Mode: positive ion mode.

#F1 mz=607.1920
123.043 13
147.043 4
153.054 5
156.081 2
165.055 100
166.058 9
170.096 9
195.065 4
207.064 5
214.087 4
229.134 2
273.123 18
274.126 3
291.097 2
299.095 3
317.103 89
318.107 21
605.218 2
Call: Not annotated. Retention 3.9 min.

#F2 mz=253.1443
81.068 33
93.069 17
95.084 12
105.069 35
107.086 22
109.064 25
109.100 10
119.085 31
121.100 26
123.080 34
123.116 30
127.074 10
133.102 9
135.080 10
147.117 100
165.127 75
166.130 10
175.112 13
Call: Assigned ions: 165.127 C11H17O+, 147.117 C11H15+, 123.116 C9H15+, 123.080 C8H11O+, 119.085 C9H11+, 105.069 C8H9+. The ion is C14H21O4+. Retention 4.0 min.

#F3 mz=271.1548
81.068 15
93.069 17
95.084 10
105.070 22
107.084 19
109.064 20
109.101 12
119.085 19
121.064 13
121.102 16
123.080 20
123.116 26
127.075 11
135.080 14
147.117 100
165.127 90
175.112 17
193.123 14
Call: Fragments: 165.127 C11H17O+, 147.117 C11H15+, 123.116 C9H15+, 123.080 C8H11O+, 109.064 C7H9O+, 105.070 C8H9+. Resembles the [M+H]+ spectrum of FA 12:2;O2 (m/z 229.1434); the precursor differs by +C2H2O. Likely C14H22O5, observed as [M+H]+. The link is tentative. Retention 4.0 min.

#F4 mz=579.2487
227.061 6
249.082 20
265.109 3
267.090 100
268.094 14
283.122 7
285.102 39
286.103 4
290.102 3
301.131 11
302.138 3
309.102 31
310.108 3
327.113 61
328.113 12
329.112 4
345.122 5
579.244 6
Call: Assigned ions: 345.122 C21H17N2O3+, 283.122 C20H15N2+, 267.090 C19H11N2+. Level 4: C33H33F3N2O4 | [M+H]+. Retention 4.0 min.

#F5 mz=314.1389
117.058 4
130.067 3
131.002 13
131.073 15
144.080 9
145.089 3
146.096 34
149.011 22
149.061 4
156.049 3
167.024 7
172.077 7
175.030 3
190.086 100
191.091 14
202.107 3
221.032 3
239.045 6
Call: Fragments: 190.086 C11H12NO2+, 146.096 C10H12N+, 144.080 C10H10N+. C18H20NO4+; most likely C18H19NO4 as [M+H]+. No structure assigned. Retention 4.6 min.

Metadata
Species: Malus domestica
Mass spectrometer: maXis
Study design: Metabolic profiling of apple cider and apple skin from four apple varieties (Fuji, Ribston Pippin, Newtown Pippin, Granny ). Samples were extracted with alcohol-water mixtures and analysed by LC-MS/MS. Solvent blanks and standard mixes serve as controls.
Material: apple cider
Method: maXis Impact HD, C18, positive
Extract: ethanol-water (9:1)
Strain: Newtown Pippin
